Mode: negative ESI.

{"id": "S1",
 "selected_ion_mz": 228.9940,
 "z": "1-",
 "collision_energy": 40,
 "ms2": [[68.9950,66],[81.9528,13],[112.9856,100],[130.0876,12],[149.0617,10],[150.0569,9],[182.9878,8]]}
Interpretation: Ion formula C4H3F6O4-; adduct and structure open. Class: Organooxygen compounds. Another ion of the same compound would help confirm this. Elutes at 8.7 min.
Fragment ions: 182.9878 C3HF6O2- (loss of CH2O2) | 112.9856 C2F3O2- | 68.9950 CF3-

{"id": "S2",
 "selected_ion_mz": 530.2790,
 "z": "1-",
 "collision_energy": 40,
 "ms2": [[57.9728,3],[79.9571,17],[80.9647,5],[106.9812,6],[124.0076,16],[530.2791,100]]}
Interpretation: Ion C26H44NO8S-, likely [M-H]- of C26H45NO8S; structure open. Class: Steroids and steroid derivatives. Elutes at 8.7 min.
Structure candidates for C26H45NO8S [M-H]-, most likely first: CC(CCC(=O)NCCS(=O)(=O)O)C1CCC2C3C(O)CC4C(O)C(O)CCC4(C)C3CC(O)C12C 0.11 | CC(CC(O)C(=O)NCCS(=O)(=O)O)C1CC(O)C2C3C(O)CC4CC(O)CCC4(C)C3CCC12C 0.04 | CC(CCC(=O)NCCS(=O)(=O)O)C1CCC2(O)C3C(O)CC4CC(O)CC(O)C4(C)C3CCC12C 0.03 | CC(CCC(=O)NCCS(=O)(=O)O)C1CCC2C3C(O)C(O)C4CC(O)CCC4(C)C3CC(O)C12C (in silico) 0.03 | something else 0.79
Fragment ions: 530.2791 precursor | 124.0076 C2H6NO3S- | 106.9812 C2H3O3S- | 80.9647 HO3S-

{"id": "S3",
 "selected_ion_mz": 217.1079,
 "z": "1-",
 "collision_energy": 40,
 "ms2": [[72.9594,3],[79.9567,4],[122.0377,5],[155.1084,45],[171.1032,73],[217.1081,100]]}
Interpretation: Ion formula C10H17O5-; adduct and structure open. Elutes at 8.7 min.
Fragment ions: 217.1081 precursor | 171.1032 C9H15O3- (loss of CH2O2) | 155.1084 C9H15O2- (loss of CH2O3)

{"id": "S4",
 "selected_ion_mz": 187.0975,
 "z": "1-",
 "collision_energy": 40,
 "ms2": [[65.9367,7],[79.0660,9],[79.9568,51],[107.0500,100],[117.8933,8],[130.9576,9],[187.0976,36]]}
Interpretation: Ion formula C9H15O4-; adduct and structure open. Elutes at 8.7 min.
Fragment ions: 187.0976 precursor | 107.0500 C7H7O- (loss of C2H8O3)

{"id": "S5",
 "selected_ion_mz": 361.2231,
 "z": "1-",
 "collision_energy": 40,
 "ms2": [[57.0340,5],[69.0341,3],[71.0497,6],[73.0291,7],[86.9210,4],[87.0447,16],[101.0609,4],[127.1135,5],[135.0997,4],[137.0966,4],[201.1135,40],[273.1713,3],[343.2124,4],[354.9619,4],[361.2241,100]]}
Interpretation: Ion C18H33O7-, likely [M-H]- of C18H34O7; structure open. Elutes at 8.7 min.
Fragment ions: 361.2241 precursor | 343.2124 C18H31O6- (loss of H2O) | 273.1713 C14H25O5- (loss of C4H8O2) | 201.1135 C10H17O4- | 137.0966 C9H13O- | 127.1135 C8H15O- | 101.0609 C5H9O2- | 87.0447 C4H7O2- | 73.0291 C3H5O2- | 71.0497 C4H7O- | 69.0341 C4H5O- | 57.0340 C3H5O-

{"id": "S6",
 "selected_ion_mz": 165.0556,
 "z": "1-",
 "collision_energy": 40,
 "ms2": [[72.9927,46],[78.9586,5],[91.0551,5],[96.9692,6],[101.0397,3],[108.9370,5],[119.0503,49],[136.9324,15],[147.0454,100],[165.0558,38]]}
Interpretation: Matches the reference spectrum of 3-phenyllactic acid. Formula C9H10O3, ion [M-H]-, structure O=C(O)C(O)Cc1ccccc1. Belongs to Phenylpropanoic acids. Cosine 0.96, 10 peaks. Elutes at 8.7 min.
Fragment ions: 165.0558 precursor | 147.0454 C9H7O2- (loss of H2O) | 119.0503 C8H7O- (loss of CH2O2) | 101.0397 C8H5- (loss of CH2O2 + H2O) | 91.0551 C7H7- (*Cc1ccccc1) | 72.9927 C2HO3- (loss of C7H8)

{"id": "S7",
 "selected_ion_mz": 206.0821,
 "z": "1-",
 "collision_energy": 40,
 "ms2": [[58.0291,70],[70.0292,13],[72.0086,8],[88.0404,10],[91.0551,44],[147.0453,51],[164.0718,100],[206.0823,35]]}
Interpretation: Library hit: N-acetylphenylalanine; C11H13NO3; [M-H]-; CC(=O)NC(Cc1ccccc1)C(=O)O. (Carboxylic acids and derivatives). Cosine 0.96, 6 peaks. Elutes at 8.8 min.
Fragment ions: 206.0823 precursor | 164.0718 C9H10NO2- (loss of C2H2O) | 147.0453 C9H7O2- (*C(Cc1ccccc1)C(=O)O) | 91.0551 C7H7- (*Cc1ccccc1) | 72.0086 C2H2NO2- | 70.0292 C3H4NO- | 58.0291 C2H4NO-

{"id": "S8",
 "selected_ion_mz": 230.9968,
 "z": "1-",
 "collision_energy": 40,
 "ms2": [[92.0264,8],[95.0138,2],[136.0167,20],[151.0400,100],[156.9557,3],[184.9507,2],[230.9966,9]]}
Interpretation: Ion C8H7O6S-, likely [M-H]- of C8H8O6S; structure open. Elutes at 8.8 min.
Structure candidates for C8H8O6S [M-H]-, most likely first: methyl-4-hydroxybenzoate O-sulfate, COC(=O)c1ccc(OS(=O)(=O)O)cc1 0.49 | Vanillin-4-sulfate, COc1cc(C=O)ccc1OS(=O)(=O)O 0.04 | COC(=O)c1cccc(OS(=O)(=O)O)c1 (in silico) 0.03 | something else 0.44
Fragment ions: 230.9966 precursor | 151.0400 C8H7O3- (loss of SO3) | 136.0167 C7H4O3-•

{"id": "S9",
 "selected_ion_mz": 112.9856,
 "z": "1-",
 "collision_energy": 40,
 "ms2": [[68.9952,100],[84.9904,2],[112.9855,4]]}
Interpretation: Ion formula C2F3O2-; adduct and structure open. Class: Carboxylic acids and derivatives. May be an in-source fragment. Elutes at 8.8 min.
Fragment ions: 112.9855 precursor | 68.9952 CF3- (loss of CO2)

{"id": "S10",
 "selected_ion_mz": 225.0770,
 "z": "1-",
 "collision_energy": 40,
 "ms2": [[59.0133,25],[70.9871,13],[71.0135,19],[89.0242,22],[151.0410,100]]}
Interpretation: Ion formula C11H13O5-; adduct and structure open. Elutes at 8.9 min.
Fragment ions: 151.0410 C8H7O3- (loss of C3H6O2) | 89.0242 C3H5O3- | 71.0135 C3H3O2- | 59.0133 C2H3O2-

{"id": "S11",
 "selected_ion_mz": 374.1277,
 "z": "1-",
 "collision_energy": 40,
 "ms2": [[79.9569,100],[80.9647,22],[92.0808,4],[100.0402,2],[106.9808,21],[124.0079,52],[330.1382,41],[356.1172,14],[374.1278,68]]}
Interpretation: Ion C16H24NO7S-, likely [M-H]- of C16H25NO7S; structure open. Class: Fatty Acyls. Elutes at 8.9 min.
Fragment ions: 374.1278 precursor | 356.1172 C16H22NO6S- (loss of H2O) | 330.1382 C15H24NO5S- (loss of CO2) | 124.0079 C2H6NO3S- | 106.9808 C2H3O3S- | 80.9647 HO3S-

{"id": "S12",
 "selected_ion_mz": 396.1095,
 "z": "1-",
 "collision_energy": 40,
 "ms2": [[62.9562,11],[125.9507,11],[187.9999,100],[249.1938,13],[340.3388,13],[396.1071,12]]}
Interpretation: Ion C16H23NNaO7S-, likely [M+Na-2H]- of C16H25NO7S; structure open. Another ion of the same compound would help confirm this. Elutes at 8.9 min.

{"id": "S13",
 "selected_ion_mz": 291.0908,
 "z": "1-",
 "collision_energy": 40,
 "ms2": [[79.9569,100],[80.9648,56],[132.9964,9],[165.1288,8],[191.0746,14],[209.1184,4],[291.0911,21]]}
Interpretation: Ion C12H19O6S-, likely [M-H]- of C12H20O6S; structure open. Elutes at 9.0 min.
Fragment ions: 291.0911 precursor | 191.0746 C8H15O3S- | 165.1288 C11H17O- | 132.9964 C4H5O3S- | 80.9648 HO3S-

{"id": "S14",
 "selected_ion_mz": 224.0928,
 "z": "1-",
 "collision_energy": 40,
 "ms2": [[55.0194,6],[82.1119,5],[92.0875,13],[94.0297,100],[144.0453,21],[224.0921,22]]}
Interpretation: Ion C11H14NO4-, likely [M-H]- of C11H15NO4; structure open. Elutes at 9.1 min.
Fragment ions: 224.0921 precursor | 144.0453 C9H6NO- (loss of C2H8O3) | 94.0297 C5H4NO- | 55.0194 C3H3O-

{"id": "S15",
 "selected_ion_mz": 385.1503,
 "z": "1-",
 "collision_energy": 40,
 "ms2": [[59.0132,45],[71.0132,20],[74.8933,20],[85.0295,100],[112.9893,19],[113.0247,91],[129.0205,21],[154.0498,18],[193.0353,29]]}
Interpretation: Ion formula C18H25O9-; adduct and structure open. Elutes at 9.1 min.
Fragment ions: 193.0353 C6H9O7- | 113.0247 C5H5O3- | 85.0295 C4H5O2- | 71.0132 C3H3O2- | 59.0132 C2H3O2-

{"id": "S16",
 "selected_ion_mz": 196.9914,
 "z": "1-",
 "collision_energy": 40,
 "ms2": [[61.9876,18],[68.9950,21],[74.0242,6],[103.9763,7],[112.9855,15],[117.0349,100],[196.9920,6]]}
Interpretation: Ion formula C8H5O4S-; adduct and structure open. Another ion of the same compound would help confirm this. Elutes at 9.1 min.
Fragment ions: 196.9920 precursor | 117.0349 C8H5O- (loss of SO3)

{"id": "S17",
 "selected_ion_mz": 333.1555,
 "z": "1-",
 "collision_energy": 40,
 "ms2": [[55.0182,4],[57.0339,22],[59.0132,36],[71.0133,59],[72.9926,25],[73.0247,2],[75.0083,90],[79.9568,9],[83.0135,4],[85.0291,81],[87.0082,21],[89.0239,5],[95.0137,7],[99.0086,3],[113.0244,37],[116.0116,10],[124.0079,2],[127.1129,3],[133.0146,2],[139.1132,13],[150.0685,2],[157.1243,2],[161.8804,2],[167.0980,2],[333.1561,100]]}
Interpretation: Ion C15H25O8-, likely [M-H]- of C15H26O8; structure open. Elutes at 9.2 min.
Fragment ions: 333.1561 precursor | 139.1132 C9H15O- | 113.0244 C5H5O3- | 95.0137 C5H3O2- | 89.0239 C3H5O3- | 87.0082 C3H3O3- | 85.0291 C4H5O2- | 83.0135 C4H3O2- | 75.0083 C2H3O3- | 72.9926 C2HO3- | 71.0133 C3H3O2- | 59.0132 C2H3O2- | 57.0339 C3H5O- | 55.0182 C3H3O-

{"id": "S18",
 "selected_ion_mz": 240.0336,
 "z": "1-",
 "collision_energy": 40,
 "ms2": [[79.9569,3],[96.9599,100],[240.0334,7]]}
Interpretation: Ion C10H10NO4S-, likely [M-H]- of C10H11NO4S; structure open. Class: Indoles and derivatives. Elutes at 9.2 min.
Structure candidates for C10H11NO4S [M-H]-, most likely first: O=S(=O)(O)OCCc1c[nH]c2ccccc12 (in silico) 0.11 | O=S(=O)(O)OCCc1cc2ccccc2[nH]1 (in silico) 0.05 | something else 0.84
Fragment ions: 240.0334 precursor | 96.9599 HO4S-

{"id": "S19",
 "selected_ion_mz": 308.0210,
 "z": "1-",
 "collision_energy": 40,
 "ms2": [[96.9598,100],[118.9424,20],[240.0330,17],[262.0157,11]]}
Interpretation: Ion formula C11H11NNaO6S-; adduct and structure open. Class: Indoles and derivatives. Another ion of the same compound would help confirm this. Elutes at 9.2 min.
Fragment ions: 262.0157 C10H9NNaO4S- (loss of CH2O2) | 240.0330 C10H10NO4S- (loss of CHNaO2) | 96.9598 HO4S-

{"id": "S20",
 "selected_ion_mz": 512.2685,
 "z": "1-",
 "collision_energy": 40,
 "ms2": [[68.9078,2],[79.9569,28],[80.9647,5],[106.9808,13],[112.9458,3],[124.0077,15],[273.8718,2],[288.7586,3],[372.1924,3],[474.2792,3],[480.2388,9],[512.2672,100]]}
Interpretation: Ion formula C26H42NO7S-; adduct and structure open. Class: Steroids and steroid derivatives. Elutes at 9.2 min.
Fragment ions: 512.2672 precursor | 124.0077 C2H6NO3S- | 106.9808 C2H3O3S- | 80.9647 HO3S-

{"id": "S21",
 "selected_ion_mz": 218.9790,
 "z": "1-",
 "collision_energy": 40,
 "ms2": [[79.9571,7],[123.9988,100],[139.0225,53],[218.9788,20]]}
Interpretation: Ion formula probably C7H7O4S2-. Elutes at 9.3 min.
Fragment ions: 218.9788 precursor | 139.0225 C7H7OS- (loss of SO3) | 123.9988 C6H4OS-•

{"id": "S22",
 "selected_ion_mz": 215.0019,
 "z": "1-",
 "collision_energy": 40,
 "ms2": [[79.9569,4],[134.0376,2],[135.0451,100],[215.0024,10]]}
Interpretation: Ion C8H7O5S-, likely [M-H]- of C8H8O5S; structure open. Elutes at 9.3 min.
Structure candidates for C8H8O5S [M-H]-, most likely first: (5-ethenyl-2-hydroxyphenyl)oxidanesulfonic acid, C=Cc1ccc(O)c(OS(=O)(=O)O)c1 0.21 | (4-ethenyl-2-hydroxyphenyl) hydrogen sulfate, C=Cc1ccc(OS(=O)(=O)O)c(O)c1 (in silico) 0.05 | something else 0.74
Fragment ions: 215.0024 precursor | 135.0451 C8H7O2- (loss of SO3)

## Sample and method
Sample origin: Canis lupus familiaris
Instrument: Thermo Q Exactive Orbitrap
Run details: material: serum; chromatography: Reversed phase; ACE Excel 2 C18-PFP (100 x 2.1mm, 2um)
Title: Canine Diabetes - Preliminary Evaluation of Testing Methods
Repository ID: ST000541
